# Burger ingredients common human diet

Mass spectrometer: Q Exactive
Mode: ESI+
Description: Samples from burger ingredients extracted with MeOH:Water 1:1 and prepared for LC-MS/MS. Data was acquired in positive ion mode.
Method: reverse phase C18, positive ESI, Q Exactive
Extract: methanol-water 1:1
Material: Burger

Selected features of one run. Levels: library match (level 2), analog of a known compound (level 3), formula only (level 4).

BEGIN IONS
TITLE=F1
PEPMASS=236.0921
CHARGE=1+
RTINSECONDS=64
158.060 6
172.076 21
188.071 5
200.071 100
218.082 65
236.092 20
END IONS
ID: Composition C12H14NO4+; not identified further. Confidence 1.00.
Peaks:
236.092 = C12H14NO4+ (precursor)
218.082 = C12H12NO3+ (H2O lost)
200.071 = C12H10NO2+ (2 H2O lost)
188.071 = C11H10NO2+ (CH4O2 lost)
172.076 = C11H10NO+ (CH2O2 + H2O lost)
158.060 = C10H8NO+ (C2H6O3 lost)

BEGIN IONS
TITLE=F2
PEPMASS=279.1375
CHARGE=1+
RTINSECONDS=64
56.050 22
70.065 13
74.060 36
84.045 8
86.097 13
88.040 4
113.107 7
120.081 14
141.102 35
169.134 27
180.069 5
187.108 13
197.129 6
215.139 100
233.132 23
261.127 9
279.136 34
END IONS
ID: Likely formula C11H22N2O4S ([M+H]+, ion C11H23N2O4S+). Class: Carboxylic acids and derivatives. Confidence 0.97.
Chance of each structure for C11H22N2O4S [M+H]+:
0.09 CC(C)CC(NC(=O)C(N)CCS(C)=O)C(=O)O (in silico)
0.07 CCC(C)C(NC(=O)C(N)CCS(C)=O)C(=O)O (in silico)
0.84 other
Peaks:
279.136 = C11H23N2O4S+ (precursor)
261.127 = C11H21N2O3S+ (H2O lost)
233.132 = C10H21N2O2S+ (CH2O2 lost)
215.139 = C10H19N2O3+ (CH4OS lost)
197.129 = C10H17N2O2+ (CH6O2S lost)
187.108 = C8H15N2O3+ (C3H8OS lost)
180.069 = C6H14NO3S+ (C5H9NO lost)
169.134 = C9H17N2O+
141.102 = C7H13N2O+
120.081 = C8H10N+
113.107 = C6H13N2+
88.040 = C3H6NO2+
86.097 = C5H12N+
84.045 = C4H6NO+
74.060 = C3H8NO+
70.065 = C4H8N+
56.050 = C3H6N+

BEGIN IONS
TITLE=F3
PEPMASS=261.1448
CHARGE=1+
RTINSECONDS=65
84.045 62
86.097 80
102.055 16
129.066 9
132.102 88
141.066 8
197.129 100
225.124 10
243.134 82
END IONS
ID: Likely formula C11H20N2O5 ([M+H]+, ion C11H21N2O5+). Class: Carboxylic acids and derivatives. Confidence 0.98.
Chance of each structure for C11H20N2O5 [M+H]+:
0.50 Glu-Leu, CC(C)CC(NC(=O)C(N)CCC(=O)O)C(=O)O
0.04 glutamylisoleucine, CCC(C)C(NC(=O)C(N)CCC(=O)O)C(=O)O
0.46 other
Peaks:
243.134 = C11H19N2O4+ (H2O lost)
225.124 = C11H17N2O3+ (2 H2O lost)
197.129 = C10H17N2O2+ (CH2O2 + H2O lost)
141.066 = C6H9N2O2+
132.102 = C6H14NO2+
129.066 = C5H9N2O2+
102.055 = C4H8NO2+
86.097 = C5H12N+
84.045 = C4H6NO+

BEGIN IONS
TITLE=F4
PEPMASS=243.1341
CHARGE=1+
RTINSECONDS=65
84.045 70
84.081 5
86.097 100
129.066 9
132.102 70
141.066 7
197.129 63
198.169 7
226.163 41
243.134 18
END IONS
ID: Composition C11H19N2O4+; not identified further. Class: Carboxylic acids and derivatives. Confidence 1.00.
Peaks:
243.134 = C11H19N2O4+ (precursor)
197.129 = C10H17N2O2+ (CH2O2 lost)
141.066 = C6H9N2O2+
132.102 = C6H14NO2+
129.066 = C5H9N2O2+
86.097 = C5H12N+
84.081 = C5H10N+
84.045 = C4H6NO+

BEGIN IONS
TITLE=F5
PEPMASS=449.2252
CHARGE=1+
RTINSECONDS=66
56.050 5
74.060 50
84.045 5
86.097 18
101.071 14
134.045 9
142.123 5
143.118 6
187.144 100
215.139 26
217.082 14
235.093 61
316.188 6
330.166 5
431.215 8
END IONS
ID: Likely formula C18H32N4O9 ([M+H]+, ion C18H33N4O9+). Class: Polypeptides. Confidence 1.00.
Chance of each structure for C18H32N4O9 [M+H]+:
0.11 CC(C)CC(NC(=O)C(N)C(C)O)C(=O)NC(C(=O)NC(CC(=O)O)C(=O)O)C(C)O (in silico)
0.07 CCC(C)C(NC(=O)C(N)C(C)O)C(=O)NC(C(=O)NC(CC(=O)O)C(=O)O)C(C)O (in silico)
0.82 other
Peaks:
431.215 = C18H31N4O8+ (H2O lost)
330.166 = C14H24N3O6+
316.188 = C14H26N3O5+
235.093 = C8H15N2O6+
217.082 = C8H13N2O5+
215.139 = C10H19N2O3+
187.144 = C9H19N2O2+
143.118 = C7H15N2O+
142.123 = C8H16NO+
134.045 = C4H8NO4+
101.071 = C4H9N2O+
86.097 = C5H12N+
84.045 = C4H6NO+
74.060 = C3H8NO+
56.050 = C3H6N+

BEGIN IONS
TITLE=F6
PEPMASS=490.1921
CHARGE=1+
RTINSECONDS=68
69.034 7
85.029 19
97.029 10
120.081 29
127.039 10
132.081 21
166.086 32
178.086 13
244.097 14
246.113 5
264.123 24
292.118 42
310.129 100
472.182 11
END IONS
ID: Composition C21H32NO12+; not identified further. Class: Carboxylic acids and derivatives. Confidence 1.00.
Peaks:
472.182 = C21H30NO11+ (H2O lost)
310.129 = C15H20NO6+
292.118 = C15H18NO5+
264.123 = C14H18NO4+
246.113 = C14H16NO3+
244.097 = C14H14NO3+
178.086 = C10H12NO2+
166.086 = C9H12NO2+
132.081 = C9H10N+
127.039 = C6H7O3+
120.081 = C8H10N+
97.029 = C5H5O2+
85.029 = C4H5O2+
69.034 = C4H5O+

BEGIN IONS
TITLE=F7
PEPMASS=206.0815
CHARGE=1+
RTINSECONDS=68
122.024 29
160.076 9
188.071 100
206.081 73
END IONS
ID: Likely formula C11H11NO3 ([M+H]+, ion C11H12NO3+). Confidence 0.93.
Chance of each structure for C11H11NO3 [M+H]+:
0.14 C#CCCC(=O)Nc1c(O)cccc1O (in silico)
0.05 3-[(4-hydroxyanilino)methylidene]oxolan-2-one, O=C1OCCC1=CNc1ccc(O)cc1
0.81 other
Peaks:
206.081 = C11H12NO3+ (precursor)
188.071 = C11H10NO2+ (H2O lost)
160.076 = C10H10NO+ (CH2O2 lost)
122.024 = C6H4NO2+ (C5H8O lost)

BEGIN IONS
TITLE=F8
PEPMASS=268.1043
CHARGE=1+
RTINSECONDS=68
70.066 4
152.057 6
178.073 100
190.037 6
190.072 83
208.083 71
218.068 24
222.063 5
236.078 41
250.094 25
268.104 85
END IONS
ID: Likely formula C10H13N5O4 ([M+H]+, ion C10H14N5O4+). Confidence 0.97.
Peaks:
268.104 = C10H14N5O4+ (precursor)
250.094 = C10H12N5O3+ (H2O lost)
236.078 = C9H10N5O3+ (CH4O lost)
222.063 = C8H8N5O3+ (C2H6O lost)
218.068 = C9H8N5O2+ (CH6O2 lost)
208.083 = C8H10N5O2+ (C2H4O2 lost)
190.072 = C8H8N5O+ (C2H6O3 lost)
190.037 = C7H4N5O2+ (C3H10O2 lost)
178.073 = C7H8N5O+ (C3H6O3 lost)
152.057 = C5H6N5O+
70.066 = C4H8N+

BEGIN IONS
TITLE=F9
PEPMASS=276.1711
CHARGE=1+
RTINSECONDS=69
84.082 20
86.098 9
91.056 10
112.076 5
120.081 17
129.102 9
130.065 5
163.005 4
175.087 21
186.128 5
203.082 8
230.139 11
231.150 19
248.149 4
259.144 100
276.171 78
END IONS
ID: Composition C15H22N3O2+; not identified further. Class: Carboxylic acids and derivatives. Confidence 1.00.
Chance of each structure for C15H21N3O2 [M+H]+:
0.41 3-(4-aminobutyl)-6-benzylpiperazine-2,5-dione, NCCCCC1NC(=O)C(Cc2ccccc2)NC1=O
0.59 other
Peaks:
276.171 = C15H22N3O2+ (precursor)
259.144 = C15H19N2O2+ (NH3 lost)
231.150 = C14H19N2O+ (CH3NO lost)
203.082 = C11H11N2O2+ (C4H11N lost)
186.128 = C13H16N+ (C2H6N2O2 lost)
175.087 = C10H11N2O+
130.065 = C9H8N+
129.102 = C6H13N2O+
120.081 = C8H10N+
112.076 = C6H10NO+

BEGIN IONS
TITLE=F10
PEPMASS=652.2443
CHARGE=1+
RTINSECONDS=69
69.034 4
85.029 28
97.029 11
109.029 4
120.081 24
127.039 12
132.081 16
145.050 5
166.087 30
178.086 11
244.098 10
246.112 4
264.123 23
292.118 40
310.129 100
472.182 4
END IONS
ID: Likely formula C27H41NO17 ([M+H]+, ion C27H42NO17+). Confidence 0.97.
Peaks:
472.182 = C21H30NO11+
310.129 = C15H20NO6+
292.118 = C15H18NO5+
264.123 = C14H18NO4+
246.112 = C14H16NO3+
244.098 = C14H14NO3+
178.086 = C10H12NO2+
166.087 = C9H12NO2+
145.050 = C6H9O4+
132.081 = C9H10N+
127.039 = C6H7O3+
120.081 = C8H10N+
109.029 = C6H5O2+
97.029 = C5H5O2+
85.029 = C4H5O2+
69.034 = C4H5O+

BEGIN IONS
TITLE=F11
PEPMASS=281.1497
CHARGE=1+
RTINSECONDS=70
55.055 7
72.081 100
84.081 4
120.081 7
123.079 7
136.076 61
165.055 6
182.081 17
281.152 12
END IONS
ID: Formula C14H20N2O4, ion [M+H]+. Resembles Val-Tyr (CC(C)C(N)C(=O)NC(Cc1ccc(O)cc1)C(=O)O) but not peak for peak; possibly an isomer. Class: Carboxylic acids and derivatives.
Peaks:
281.152 = C14H21N2O4+ (precursor)
182.081 = C9H12NO3+ (C5H9NO lost)
165.055 = C9H9O3+
136.076 = C8H10NO+
72.081 = C4H10N+
55.055 = C4H7+

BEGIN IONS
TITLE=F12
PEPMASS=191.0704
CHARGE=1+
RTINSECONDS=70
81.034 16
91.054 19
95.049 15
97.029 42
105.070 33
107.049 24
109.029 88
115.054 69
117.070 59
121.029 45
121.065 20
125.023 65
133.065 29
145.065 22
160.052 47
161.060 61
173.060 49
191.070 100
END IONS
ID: Composition C11H11O3+; not identified further. Confidence 1.00.
Peaks:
191.070 = C11H11O3+ (precursor)
173.060 = C11H9O2+ (H2O lost)
161.060 = C10H9O2+ (CH2O lost)
160.052 = C10H8O2+•
145.065 = C10H9O+ (CH2O2 lost)
133.065 = C9H9O+ (C2H2O2 lost)
125.023 = C6H5O3+ (C5H6 lost)
121.065 = C8H9O+ (C3H2O2 lost)
121.029 = C7H5O2+ (C4H6O lost)
117.070 = C9H9+ (C2H2O3 lost)
115.054 = C9H7+ (C2H4O3 lost)
109.029 = C6H5O2+ (C5H6O lost)
107.049 = C7H7O+ (C4H4O2 lost)
105.070 = C8H9+ (C3H2O3 lost)
97.029 = C5H5O2+ (C6H6O lost)
95.049 = C6H7O+ (C5H4O2 lost)
91.054 = C7H7+
81.034 = C5H5O+

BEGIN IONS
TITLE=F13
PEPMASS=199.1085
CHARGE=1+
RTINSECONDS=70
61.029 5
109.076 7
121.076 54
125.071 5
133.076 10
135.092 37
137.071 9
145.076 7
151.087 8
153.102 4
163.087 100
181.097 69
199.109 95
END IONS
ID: Likely formula C9H14N2O3 ([M+H]+, ion C9H15N2O3+). Class: Diazines. Confidence 0.99.
Chance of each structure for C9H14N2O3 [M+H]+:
0.26 2-Methyl-3-(2',3',4'-trihydroxybutyl)pyrazine, Cc1nccnc1CC(O)C(O)CO
0.22 4-(6-methylpyrazin-2-yl)butane-1,2,3-triol, Cc1cncc(CC(O)C(O)CO)n1
0.52 other
Peaks:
199.109 = C9H15N2O3+ (precursor)
181.097 = C9H13N2O2+ (H2O lost)
163.087 = C9H11N2O+ (2 H2O lost)
153.102 = C8H13N2O+ (CH2O2 lost)
151.087 = C8H11N2O+ (CH4O2 lost)
145.076 = C9H9N2+ (3 H2O lost)
137.071 = C7H9N2O+ (C2H6O2 lost)
135.092 = C8H11N2+ (CH2O2 + H2O lost)
133.076 = C8H9N2+ (CH6O3 lost)
125.071 = C6H9N2O+ (C3H6O2 lost)
121.076 = C7H9N2+ (C2H6O3 lost)
109.076 = C6H9N2+ (C3H6O3 lost)
61.029 = C2H5O2+

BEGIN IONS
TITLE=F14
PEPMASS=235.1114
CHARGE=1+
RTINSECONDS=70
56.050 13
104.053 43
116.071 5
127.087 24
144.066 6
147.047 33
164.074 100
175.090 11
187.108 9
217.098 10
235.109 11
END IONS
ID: Likely formula C9H18N2O3S ([M+H]+, ion C9H19N2O3S+). Class: Carboxylic acids and derivatives. Confidence 0.99.
Chance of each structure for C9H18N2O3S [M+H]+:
0.12 COC(=O)C(CCSC)NC(=O)C(C)N (in silico)
0.88 other
Peaks:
235.109 = C9H19N2O3S+ (precursor)
187.108 = C8H15N2O3+ (CH4S lost)
175.090 = C7H15N2OS+ (C2H4O2 lost)
164.074 = C6H14NO2S+ (C3H5NO lost)
147.047 = C6H11O2S+ (C3H8N2O lost)
144.066 = C6H10NO3+ (C3H9NS lost)
127.087 = C6H11N2O+
116.071 = C5H10NO2+
104.053 = C4H10NS+
56.050 = C3H6N+

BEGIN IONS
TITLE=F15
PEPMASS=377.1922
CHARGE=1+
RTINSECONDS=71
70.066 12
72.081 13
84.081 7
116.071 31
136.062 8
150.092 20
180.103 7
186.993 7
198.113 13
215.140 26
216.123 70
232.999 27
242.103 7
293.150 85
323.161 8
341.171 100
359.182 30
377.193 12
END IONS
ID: Likely formula C16H28N2O8 ([M+H]+, ion C16H29N2O8+). Class: Carboxylic acids and derivatives. Confidence 0.90.
Chance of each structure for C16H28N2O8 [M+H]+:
0.09 CC(C)C(NCC(=O)C(O)C(O)C(O)CO)C(=O)N1CCCC1C(=O)O (in silico)
0.05 CC(C)C(NCC1(O)OC(CO)C(O)C1O)C(=O)N1CCCC1C(=O)O (in silico)
0.86 other
Peaks:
377.193 = C16H29N2O8+ (precursor)
359.182 = C16H27N2O7+ (H2O lost)
341.171 = C16H25N2O6+ (2 H2O lost)
323.161 = C16H23N2O5+ (3 H2O lost)
293.150 = C15H21N2O4+ (CH8O4 lost)
242.103 = C11H16NO5+
216.123 = C10H18NO4+
215.140 = C10H19N2O3+
198.113 = C10H16NO3+
180.103 = C10H14NO2+
150.092 = C9H12NO+
116.071 = C5H10NO2+
84.081 = C5H10N+
72.081 = C4H10N+
70.066 = C4H8N+

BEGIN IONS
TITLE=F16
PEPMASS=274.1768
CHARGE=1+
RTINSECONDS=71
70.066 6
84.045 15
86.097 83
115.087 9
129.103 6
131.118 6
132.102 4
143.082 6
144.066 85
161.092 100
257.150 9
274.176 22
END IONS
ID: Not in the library, but it fragments like isoleucyl-lysine (CCC(C)C(N)C(=O)NC(CCCCN)C(=O)O) offset by +13.9793 = +O -H2. Formula C12H23N3O4, [M+H]+. The link is tentative.
Peaks:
274.176 = C12H24N3O4+ (precursor)
257.150 = C12H21N2O4+ (NH3 lost)
161.092 = C6H13N2O3+
144.066 = C6H10NO3+
143.082 = C6H11N2O2+
132.102 = C6H14NO2+
129.103 = C6H13N2O+
115.087 = C5H11N2O+
86.097 = C5H12N+
84.045 = C4H6NO+
70.066 = C4H8N+

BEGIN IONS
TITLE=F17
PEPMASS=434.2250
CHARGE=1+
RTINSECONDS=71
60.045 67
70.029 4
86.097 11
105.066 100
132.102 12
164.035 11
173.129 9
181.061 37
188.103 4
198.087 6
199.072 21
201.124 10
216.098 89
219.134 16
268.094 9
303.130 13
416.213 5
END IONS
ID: Likely formula C17H31N5O8 ([M+H]+, ion C17H32N5O8+). Class: Polypeptides. Confidence 0.99.
Chance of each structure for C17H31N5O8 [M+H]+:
0.15 CC(C)CC(NC(=O)C(CO)NC(=O)C(CCC(N)=O)NC(=O)C(N)CO)C(=O)O (in silico)
0.04 CCC(C)C(NC(=O)C(CO)NC(=O)C(CCC(N)=O)NC(=O)C(N)CO)C(=O)O (in silico)
0.81 other
Peaks:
416.213 = C17H30N5O7+ (H2O lost)
303.130 = C11H19N4O6+
219.134 = C9H19N2O4+
216.098 = C8H14N3O4+
201.124 = C9H17N2O3+
199.072 = C8H11N2O4+
198.087 = C8H12N3O3+
188.103 = C7H14N3O3+
181.061 = C8H9N2O3+
173.129 = C8H17N2O2+
164.035 = C8H6NO3+
132.102 = C6H14NO2+
105.066 = C3H9N2O2+
86.097 = C5H12N+
70.029 = C3H4NO+
60.045 = C2H6NO+

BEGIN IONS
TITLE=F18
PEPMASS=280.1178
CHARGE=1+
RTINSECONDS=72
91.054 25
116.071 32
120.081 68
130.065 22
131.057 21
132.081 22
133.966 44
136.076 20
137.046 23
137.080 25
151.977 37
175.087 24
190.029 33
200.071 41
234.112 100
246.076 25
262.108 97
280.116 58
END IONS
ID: No confident match or formula.

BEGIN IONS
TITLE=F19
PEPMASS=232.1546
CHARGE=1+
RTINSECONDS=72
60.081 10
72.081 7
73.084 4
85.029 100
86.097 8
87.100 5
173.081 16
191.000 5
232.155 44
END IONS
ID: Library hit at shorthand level: CAR 4:0 | C11H22NO4 | [M]+. Compound class: acylcarnitine.
Peaks:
232.155 = C11H22NO4+ (precursor)
173.081 = C8H13O4+ (C3H9N lost)
85.029 = C4H5O2+
60.081 = C3H10N+

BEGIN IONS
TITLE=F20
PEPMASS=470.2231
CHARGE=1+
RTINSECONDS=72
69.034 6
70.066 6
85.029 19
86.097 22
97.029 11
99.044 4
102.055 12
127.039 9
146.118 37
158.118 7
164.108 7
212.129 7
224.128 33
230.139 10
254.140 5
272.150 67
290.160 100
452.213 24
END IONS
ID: Composition C19H36NO12+; not identified further. Confidence 1.00.
Peaks:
452.213 = C19H34NO11+ (H2O lost)
290.160 = C13H24NO6+
272.150 = C13H22NO5+
230.139 = C11H20NO4+
224.128 = C12H18NO3+
212.129 = C11H18NO3+
164.108 = C10H14NO+
158.118 = C8H16NO2+
146.118 = C7H16NO2+
127.039 = C6H7O3+
102.055 = C4H8NO2+
99.044 = C5H7O2+
97.029 = C5H5O2+
86.097 = C5H12N+
85.029 = C4H5O2+
70.066 = C4H8N+
69.034 = C4H5O+
